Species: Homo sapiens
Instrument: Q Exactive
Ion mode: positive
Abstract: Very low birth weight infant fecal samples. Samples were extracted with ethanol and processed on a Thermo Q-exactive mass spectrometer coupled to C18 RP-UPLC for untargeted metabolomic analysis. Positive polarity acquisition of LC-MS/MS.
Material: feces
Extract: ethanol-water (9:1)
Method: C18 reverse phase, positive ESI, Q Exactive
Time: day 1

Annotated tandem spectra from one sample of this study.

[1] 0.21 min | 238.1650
1. 89.060 <100> C4H9O2+ (C6H15NO3 lost)
2. 133.086 <42> C6H13O3+ (C4H11NO2 lost)
3. 163.076 <11>
4. 105.034 <11> C7H5O+ (C3H19NO4 lost)
5. 59.050 <5> C3H7O+ (C7H17NO4 lost)
6. 87.044 <4> C4H7O2+ (C6H17NO3 lost)
7. 177.112 <4> C8H17O4+ (C2H7NO lost)
8. 151.097 <3>
Best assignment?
Ion formula C10H24NO5+; adduct and structure open. (p = 1.00).
Candidates, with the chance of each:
  15-Crown-5, C1COCCOCCOCCOCCO1 as [M+NH4]+, p=0.24
  2-[2-[2-[2-(2-aminoethoxy)ethoxy]ethoxy]ethoxy]ethanol, NCCOCCOCCOCCOCCO as [M+H]+, p=0.15
  2-[2-[2-(2-ethenoxyethoxy)ethoxy]ethoxy]ethanol, C=COCCOCCOCCOCCO as [M+NH4]+, p=0.13
  2-methyl-1,3,6,9,12-pentaoxacyclotetradecane, CC1OCCOCCOCCOCCO1 as [M+NH4]+, p=0.06
  none of these, p=0.42

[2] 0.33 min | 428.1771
1. 248.113 <100> C10H18NO6+ (C6H12O6 lost)
2. 410.166 <35> C16H28NO11+ (H2O lost)
3. 230.103 <24> C10H16NO5+ (C6H14O7 lost)
4. 132.077 <22>
5. 85.029 <17> C4H5O2+
6. 182.081 <17> C9H12NO3+
7. 116.071 <16> C5H10NO2+
8. 98.060 <12> C5H8NO+
9. 249.116 <12>
10. 97.028 <9> C5H5O2+
11. 127.039 <9> C6H7O3+
12. 411.169 <7>
13. 87.044 <7> C4H7O2+
14. 86.060 <6> C4H8NO+
15. 104.071 <5> C4H10NO2+
16. 69.034 <5> C4H5O+
17. 194.081 <5> C10H12NO3+
18. 212.092 <5> C10H14NO4+
19. 428.177 <5> C16H30NO12+ precursor
20. 145.050 <5> C6H9O4+
21. 120.066 <4>
22. 109.029 <3>
Best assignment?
C16H30NO12+; most likely C16H29NO12 as [M+H]+. No structure assigned. (p = 0.92).
Candidates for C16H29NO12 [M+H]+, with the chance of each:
  O=C(O)CCCNCC1(O)OCC(O)C(OC2OC(CO)C(O)C(O)C2O)C1O (in silico), p=0.06
  O=C(O)CCCNCC1(O)OC(CO)C(OC2OC(CO)C(O)C(O)C2O)C1O (in silico), p=0.04
  none of these, p=0.90

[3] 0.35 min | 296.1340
1. 126.055 <100> C6H8NO2+ (C5H14O6 lost)
2. 204.087 <67> C8H14NO5+ (C3H8O3 lost)
3. 138.055 <66> C7H8NO2+ (C4H14O6 lost)
4. 144.066 <48> C6H10NO3+ (C5H12O5 lost)
5. 186.076 <44> C8H12NO4+ (C3H10O4 lost)
6. 84.045 <28> C4H6NO+
7. 168.066 <24> C8H10NO3+ (C3H12O5 lost)
8. 60.045 <16> C2H6NO+
9. 97.029 <12> C5H5O2+ (C6H17NO6 lost)
10. 177.033 <11>
11. 130.050 <10> C5H8NO3+ (C6H14O5 lost)
12. 98.060 <10> C5H8NO+ (C6H14O7 lost)
13. 243.086 <9> C11H15O6+ (2 H2O + NH3 lost)
14. 154.086 <9> C8H12NO2+ (C3H10O6 lost)
15. 85.029 <9> C4H5O2+
16. 87.044 <8> C4H7O2+
17. 96.045 <8> C5H6NO+
18. 127.039 <7> C6H7O3+ (C5H15NO5 lost)
19. 164.985 <7>
20. 133.050 <7> C5H9O4+ (C6H13NO4 lost)
21. 81.034 <6> C5H5O+
22. 127.058 <6>
Best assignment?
C11H22NO8+; most likely C11H21NO8 as [M+H]+. No structure assigned. Class: Organooxygen compounds. (p = 0.95)

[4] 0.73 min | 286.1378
1. 183.113 <100> C9H15N2O2+ (C3H5NO3 lost)
2. 72.081 <41> C4H10N+
3. 211.109 <18> C10H15N2O3+ (C2H5NO2 lost)
4. 89.060 <15> C4H9O2+ (C8H11N3O3 lost)
5. 84.045 <15> C4H6NO+
6. 76.040 <13> C2H6NO2+
7. 184.116 <11>
8. 240.153 <8>
9. 268.118 <8>
10. 155.118 <7> C8H15N2O+ (C4H5NO4 lost)
11. 269.100 <7>
12. 133.086 <6> C6H13O3+ (C6H7N3O2 lost)
13. 199.027 <6>
14. 138.092 <5> C8H12NO+ (C4H8N2O4 lost)
15. 241.036 <3>
What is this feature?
Ion formula C12H20N3O5+; adduct and structure open. (p = 1.00).
Candidates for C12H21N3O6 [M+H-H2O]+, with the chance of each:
  Glu-Val-Gly, CC(C)C(NC(=O)C(N)CCC(=O)O)C(=O)NCC(=O)O, p=0.19
  none of these, p=0.81

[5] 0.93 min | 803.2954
1. 413.142 <100>
2. 414.145 <13>
3. 251.089 <12> C11H16NaO5+
4. 250.081 <4>
5. 354.709 <4>
6. 233.221 <4>
7. 219.789 <3>
8. 344.888 <3>
9. 152.803 <3>
What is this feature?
C34H52NaO20+; most likely C17H26O10 as [2M+Na]+. No structure assigned. This ion alone may not settle the call. (p = 0.91)

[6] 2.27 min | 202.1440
1. 86.060 <100> C4H8NO+ (C6H12O2 lost)
2. 104.071 <20> C4H10NO2+ from *NCCCC(=O)O
3. 71.086 <11>
4. 99.080 <9> C6H11O+ from *C(=O)CCCCC
5. 87.044 <6> C4H7O2+ from *CCCC(=O)O
6. 87.063 <5>
7. 123.080 <5>
8. 95.086 <3>
9. 143.107 <3>
Annotation?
Putatively GABA-C6:0 (C10H19NO3, [M+H]+): CCCCCC(=O)NCCCC(=O)O

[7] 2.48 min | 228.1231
1. 149.060 <100> C9H9O2+ (C2H9NO2 lost)
2. 105.034 <26> C7H5O+ (C4H13NO3 lost)
3. 111.044 <16> C6H7O2+ (C5H11NO2 lost)
4. 163.112 <12>
5. 181.122 <12>
6. 150.063 <11>
7. 153.127 <10> C10H17O+ (CHNO3 lost)
8. 191.107 <7>
9. 95.086 <6> C7H11+ (C4H7NO4 lost)
10. 135.117 <6> C10H15+ (CH3NO4 lost)
11. 99.044 <5> C5H7O2+ (C6H11NO2 lost)
12. 109.101 <5> C8H13+ (C3H5NO4 lost)
13. 83.049 <5> C5H7O+ (C6H11NO3 lost)
14. 111.080 <5> C7H11O+ (C4H7NO3 lost)
15. 67.055 <4> C5H7+ (C6H11NO4 lost)
16. 107.086 <4> C8H11+ (C3H7NO4 lost)
17. 93.070 <3>
18. 145.101 <3>
19. 121.101 <3>
What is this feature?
C11H18NO4+; most likely C11H14O4 as [M+NH4]+. No structure assigned. Class: Benzene and substituted derivatives. (p = 0.99).
Candidates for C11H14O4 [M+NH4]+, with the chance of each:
  2-(2-Hydroxyethoxy)ethyl benzoate, O=C(OCCOCCO)c1ccccc1, p=0.44
  none of these, p=0.56

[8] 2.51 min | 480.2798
1. 126.022 <100> C2H8NO3S+
2. 208.064 <31> C7H14NO4S+
3. 107.086 <27> C8H11+
4. 462.268 <26> C26H40NO4S+ (H2O lost)
5. 337.253 <25> C24H33O+ (C2H9NO4S lost)
6. 89.060 <18>
7. 95.086 <17> C7H11+
8. 159.117 <16> C12H15+
9. 81.070 <15> C6H9+
10. 145.101 <14> C11H13+
11. 199.148 <14> C15H19+
12. 480.280 <13> C26H42NO5S+ precursor
13. 105.070 <13> C8H9+
14. 125.096 <12> C8H13O+
15. 147.117 <12> C11H15+
16. 93.070 <12> C7H9+
17. 121.101 <12>
18. 73.029 <11> C3H5O2+
19. 319.242 <11> C24H31+ (C2H11NO5S lost)
20. 137.060 <11> C8H9O2+
21. 229.159 <11> C16H21O+
22. 119.085 <11> C9H11+
Annotation?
Ion formula probably C26H42NO5S+. (p = 0.61)

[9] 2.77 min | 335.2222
1. 125.096 <100> C8H13O+
2. 335.219 <67> C20H31O4+ precursor
3. 107.086 <44> C8H11+
4. 123.080 <43> C8H11O+
5. 85.065 <40> C5H9O+
6. 93.070 <38> C7H9+
7. 95.086 <36> C7H11+
8. 81.070 <34> C6H9+
9. 317.211 <33> C20H29O3+ (H2O lost)
10. 99.044 <30> C5H7O2+
11. 109.065 <28> C7H9O+
12. 111.080 <28> C7H11O+
13. 133.101 <28> C10H13+
14. 151.112 <28> C10H15O+ (C10H16O3 lost)
15. 119.086 <27> C9H11+
16. 135.080 <26> C9H11O+
17. 149.096 <25> C10H13O+ (C10H18O3 lost)
18. 109.101 <24> C8H13+
19. 121.101 <21>
20. 143.107 <21> C8H15O2+ (C12H16O2 lost)
21. 137.096 <21> C9H13O+ (C11H18O3 lost)
22. 159.117 <20> C12H15+ (C8H16O4 lost)
Best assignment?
Ion formula C20H31O4+; adduct and structure open. (p = 1.00)

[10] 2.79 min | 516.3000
1. 126.022 <100> C2H8NO3S+
2. 462.268 <71> C26H40NO4S+ (3 H2O lost)
3. 337.252 <53> C24H33O+ (C2H13NO6S lost)
4. 107.086 <31> C8H11+
5. 464.282 <29>
6. 99.044 <26>
7. 319.242 <26> C24H31+ (C2H15NO7S lost)
8. 125.096 <25>
9. 463.271 <24>
10. 209.133 <24> C16H17+
11. 227.144 <23> C16H19O+
12. 208.064 <23> C7H14NO4S+
13. 133.101 <22> C10H13+
14. 145.101 <21> C11H13+
15. 81.070 <21> C6H9+
16. 159.117 <21> C12H15+
17. 109.065 <21>
18. 142.939 <20>
19. 93.070 <20>
20. 109.101 <19> C8H13+
21. 85.065 <18> C5H9O+
22. 119.086 <17> C9H11+
What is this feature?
Formula C26H45NO7S, ion [M+H]+. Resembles Taurocholic acid (C1CC2C3C(O)CC4CC(O)CCC4(C)C3CC(O)C2(C)C1C(C)CCC(=O)NCCS(=O)(=O)O) but not peak for peak; possibly an isomer. Compound class: Lipids and lipid-like molecules > Steroids and steroid derivatives.

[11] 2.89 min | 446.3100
1. 125.096 <100> C8H13O+
2. 59.050 <61> C3H7O+
3. 107.086 <55> C8H11+
4. 143.107 <55> C8H15O2+
5. 99.044 <52> C5H7O2+
6. 85.065 <38> C5H9O+
7. 109.101 <29> C8H13+
8. 71.049 <28> C4H7O+
9. 123.080 <27> C8H11O+
10. 109.065 <26> C7H9O+
11. 93.070 <25> C7H9+
12. 101.060 <25> C5H9O2+
13. 97.101 <25> C7H13+
14. 95.086 <24> C7H11+
15. 83.049 <23> C5H7O+
16. 211.132 <21> C12H19O3+
17. 133.101 <21> C10H13+
18. 81.070 <21> C6H9+
19. 393.267 <19>
20. 153.091 <19> C9H13O2+
21. 121.101 <19>
22. 127.075 <18> C7H11O2+
What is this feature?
C23H44NO7+; most likely C23H40O7 as [M+NH4]+. No structure assigned. (p = 0.92)

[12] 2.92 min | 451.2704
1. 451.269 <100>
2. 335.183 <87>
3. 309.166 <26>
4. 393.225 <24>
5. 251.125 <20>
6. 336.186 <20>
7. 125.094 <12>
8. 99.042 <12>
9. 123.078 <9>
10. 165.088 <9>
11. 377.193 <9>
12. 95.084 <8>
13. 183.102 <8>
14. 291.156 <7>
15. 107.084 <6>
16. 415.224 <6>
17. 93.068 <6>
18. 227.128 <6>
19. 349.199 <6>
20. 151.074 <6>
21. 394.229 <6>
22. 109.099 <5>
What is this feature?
Unknown.

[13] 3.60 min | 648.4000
1. 227.128 <100> C12H19O4+
2. 125.096 <66> C8H13O+
3. 189.112 <48> C9H17O4+
4. 245.138 <37> C12H21O5+
5. 97.101 <36> C7H13+
6. 369.227 <30> C20H33O6+
7. 121.101 <27>
8. 163.112 <21> C11H15O+
9. 107.086 <21> C8H11+
10. 83.086 <21> C6H11+
11. 387.238 <18> C20H35O7+
12. 181.122 <17> C11H17O2+
13. 109.101 <16> C8H13+
14. 55.055 <16> C4H7+
15. 93.070 <16> C7H9+
16. 81.070 <16> C6H9+
17. 95.086 <16> C7H11+
18. 135.117 <14> C10H15+
19. 228.131 <13>
20. 67.055 <13> C5H7+
21. 191.106 <13> C12H15O2+
22. 139.112 <13> C9H15O+
Which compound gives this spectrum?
C32H58NO12+; most likely C32H54O12 as [M+NH4]+. No structure assigned. (p = 0.94)

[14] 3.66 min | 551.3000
1. 551.304 <100> C30H47O7S+ precursor
2. 95.086 <38> C7H11+
3. 189.164 <35> C14H21+
4. 107.086 <29> C8H11+
5. 135.117 <25> C10H15+
6. 121.101 <25>
7. 109.101 <22> C8H13+
8. 119.086 <21> C9H11+
9. 173.132 <21> C13H17+
10. 81.070 <19> C6H9+
11. 149.096 <18> C10H13O+
12. 93.070 <17> C7H9+
13. 125.096 <17> C8H13O+
14. 175.148 <17> C13H19+
15. 217.159 <16> C15H21O+
16. 133.101 <14> C10H13+
17. 145.101 <14> C11H13+
18. 123.080 <14> C8H11O+
19. 147.117 <13> C11H15+
20. 161.132 <11> C12H17+
21. 235.170 <11> C15H23O2+
22. 123.117 <11> C9H15+
What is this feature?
C30H47O7S+; most likely C30H46O7S as [M+H]+. No structure assigned. Class: Prenol lipids. (p = 0.94).
Candidates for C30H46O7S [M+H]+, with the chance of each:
  CC1(C(=O)O)CCC2(C)CCC3(C)C(=CC(=O)C4C5(C)CCC(OS(=O)(=O)O)C(C)(C)C5CCC43C)C2C1 (in silico), p=0.19
  none of these, p=0.81

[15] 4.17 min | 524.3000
1. 184.073 <100> C5H15NO4P+
2. 104.107 <88> C5H14NO+
3. 339.290 <70> C21H39O3+ (C3H8NO6P lost)
4. 88.039 <56> C3H6NO2+
5. 106.050 <32> C3H8NO3+
6. 89.060 <27> C4H9O2+
7. 155.010 <27> C3H8O5P+
8. 185.077 <26>
9. 95.086 <24> C7H11+
10. 105.110 <23>
11. 81.070 <20> C6H9+
12. 107.086 <19> C8H11+
13. 125.096 <19> C8H13O+
14. 109.101 <19> C8H13+
15. 69.070 <19> C5H9+
16. 86.097 <18> C5H12N+
17. 340.293 <18>
18. 83.086 <16> C6H11+
19. 133.086 <16> C6H13O3+
20. 71.086 <15> C5H11+
21. 135.117 <14> C10H15+
22. 93.070 <13> C7H9+
Which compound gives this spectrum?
Lipid LPS 18:1 (C24H46NO9P, [M+H]+); chains and positions are not fixed. (p = 0.90)

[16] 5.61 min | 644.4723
1. 81.070 <100> C6H9+
2. 99.044 <89> C5H7O2+
3. 95.049 <83> C6H7O+
4. 95.086 <66> C7H11+
5. 109.065 <59> C7H9O+
6. 83.086 <56> C6H11+
7. 125.096 <54> C8H13O+
8. 97.101 <53> C7H13+
9. 71.086 <47> C5H11+
10. 97.065 <45> C6H9O+
11. 109.102 <44> C8H13+
12. 57.070 <41> C4H9+
13. 107.086 <41> C8H11+
14. 307.155 <39> C17H23O5+
15. 153.091 <37> C9H13O2+
16. 227.129 <36> C12H19O4+
17. 67.055 <34> C5H7+
18. 125.060 <34> C7H9O2+
19. 111.080 <33> C7H11O+
20. 183.102 <33> C10H15O3+
21. 149.096 <32> C10H13O+
22. 83.049 <32> C5H7O+
What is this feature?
Ion formula C35H66NO9+; adduct and structure open. (p = 1.00)

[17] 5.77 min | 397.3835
1. 397.383 <100> C29H49+ precursor
2. 147.117 <79> C11H15+
3. 161.133 <68> C12H17+
4. 109.101 <52> C8H13+
5. 135.117 <50> C10H15+
6. 95.086 <50> C7H11+
7. 81.070 <49> C6H9+
8. 175.148 <31> C13H19+
9. 149.133 <30> C11H17+
10. 71.086 <27> C5H11+
11. 57.070 <26> C4H9+
12. 69.070 <25> C5H9+
13. 123.117 <24> C9H15+
14. 121.101 <22>
15. 97.101 <22> C7H13+
16. 83.086 <21> C6H11+
17. 85.101 <21> C6H13+
18. 107.086 <20> C8H11+
19. 133.101 <19> C10H13+
20. 215.180 <18> C16H23+ (C13H26 lost)
21. 189.164 <17> C14H21+
22. 111.117 <16> C8H15+
Best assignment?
Ion formula C29H49+; adduct and structure open. (p = 0.99).
Candidates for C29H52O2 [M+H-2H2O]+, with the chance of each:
  CCC(CCC(C)C1CCC2C3CCC4CC(O)CCC4(C)C3CC(O)C12C)C(C)C, p=0.06
  Stigmastane-3,6-diol, CCC(CCC(C)C1CCC2C3CC(O)C4CC(O)CCC4(C)C3CCC12C)C(C)C, p=0.05
  none of these, p=0.89

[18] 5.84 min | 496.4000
1. 177.091 <100> C11H13O2+
2. 195.102 <70> C11H15O3+
3. 149.096 <48> C10H13O+
4. 159.081 <33> C11H11O+
5. 83.086 <30> C6H11+
6. 113.023 <22> C5H5O3+
7. 131.086 <19> C10H11+
8. 135.080 <17> C9H11O+
9. 193.122 <16> C12H17O2+
10. 121.101 <11>
11. 178.094 <11>
12. 97.029 <10> C5H5O2+
13. 81.070 <9> C6H9+
14. 196.105 <8>
15. 55.055 <7> C4H7+
16. 85.065 <6> C5H9O+
17. 133.101 <5> C10H13+
18. 175.112 <5> C12H15O+
19. 150.100 <5>
20. 147.117 <5> C11H15+
21. 105.070 <4> C8H9+
22. 99.044 <4> C5H7O2+
Annotation?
C29H54NO5+; most likely C29H50O5 as [M+NH4]+. No structure assigned. (p = 0.96)

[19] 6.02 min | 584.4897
1. 95.086 <100> C7H11+
2. 81.070 <79> C6H9+
3. 209.117 <68> C12H17O3+
4. 423.362 <46>
5. 111.081 <44> C7H11O+
6. 97.065 <43> C6H9O+
7. 125.060 <43> C7H9O2+
8. 191.107 <42> C12H15O2+
9. 121.065 <41> C8H9O+
10. 153.091 <37> C9H13O2+
11. 219.138 <36> C14H19O2+
12. 109.065 <35> C7H9O+
13. 93.070 <34> C7H9+
14. 183.102 <33> C10H15O3+
15. 159.118 <31> C12H15+
16. 145.101 <31> C11H13+
17. 566.479 <30> C34H64NO5+ (H2O lost)
18. 163.112 <29> C11H15O+
19. 57.070 <28> C4H9+
20. 109.101 <28> C8H13+
21. 135.080 <27> C9H11O+
22. 83.086 <27> C6H11+
Which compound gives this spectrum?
Ion C34H66NO6+; neutral C34H65NO6, RDBE 3; structure open.

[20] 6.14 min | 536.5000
1. 60.045 <100> C2H6NO+
2. 282.279 <58> C18H36NO+
3. 280.263 <49> C18H34NO+
4. 264.268 <36> C18H34N+
5. 281.295 <16>
6. 298.274 <15> C18H36NO2+
7. 299.305 <12>
8. 95.086 <10> C7H11+
9. 262.253 <9> C18H32N+
10. 252.269 <9> C17H34N+
11. 263.236 <7> C18H31O+
12. 265.273 <7>
13. 281.266 <7>
14. 109.101 <7> C8H13+
15. 57.070 <7> C4H9+
16. 81.070 <6> C6H9+
17. 256.263 <6> C16H34NO+
18. 71.086 <5> C5H11+
19. 67.055 <5> C5H7+
20. 83.086 <4>
21. 69.070 <4>
22. 518.493 <3>
Identity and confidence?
Ion formula C34H66NO3+; adduct and structure open. (p = 0.99)

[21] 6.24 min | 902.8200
1. 603.535 <100> C39H71O4+
2. 95.086 <90> C7H11+
3. 67.055 <74> C5H7+
4. 81.070 <70> C6H9+
5. 83.086 <50> C6H11+
6. 109.102 <47> C8H13+
7. 69.070 <46> C5H9+
8. 604.537 <40>
9. 57.070 <32> C4H9+
10. 121.101 <32>
11. 97.101 <28> C7H13+
12. 135.117 <25> C10H15+
13. 93.070 <25> C7H9+
14. 107.086 <25> C8H11+
15. 265.254 <24> C18H33O+
16. 55.055 <13> C4H7+
17. 111.117 <13> C8H15+
18. 85.101 <10> C6H13+
19. 149.133 <9> C11H17+
20. 605.559 <8>
21. 639.301 <8>
22. 705.414 <7>
Identity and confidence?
Level 3: TG 54:3 | C57H104O6 | [M+NH4]+.

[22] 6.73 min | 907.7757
1. 95.086 <100> C7H11+
2. 81.070 <81> C6H9+
3. 69.070 <74> C5H9+
4. 83.086 <74> C6H11+
5. 67.055 <62> C5H7+
6. 109.101 <51> C8H13+
7. 121.101 <36>
8. 97.101 <36> C7H13+
9. 57.070 <35> C4H9+
10. 55.055 <35> C4H7+
11. 625.514 <29> C39H70NaO4+
12. 135.117 <28> C10H15+
13. 93.070 <26> C7H9+
14. 603.536 <26>
15. 907.769 <24> C57H104NaO6+ precursor
16. 71.086 <24> C5H11+
17. 111.117 <20> C8H15+
18. 265.252 <18> C18H33O+
19. 107.085 <17> C8H11+
20. 149.133 <11> C11H17+
21. 123.117 <10> C9H15+
22. 79.054 <10> C6H7+
Best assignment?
Ion formula probably C57H104NaO6+.

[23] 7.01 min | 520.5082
1. 264.268 <100> C18H34N+
2. 265.272 <18>
3. 282.279 <11> C18H36NO+
4. 252.268 <10> C17H34N+
5. 82.065 <5> C5H8N+
What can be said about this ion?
Ion formula C34H66NO2+; adduct and structure open. Class: Sphingolipids. (p = 1.00)

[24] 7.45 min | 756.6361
1. 264.268 <100> C18H34N+
2. 236.238 <17> C16H30N+
3. 265.272 <16>
4. 252.268 <8> C17H34N+
5. 282.280 <7> C18H36NO+
6. 164.920 <7>
7. 232.908 <4>
8. 299.061 <3>
What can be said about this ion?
[M+H]+ of HexCer 18:1;O2/20:0, C44H85NO8 (rule-based lipid annotation).
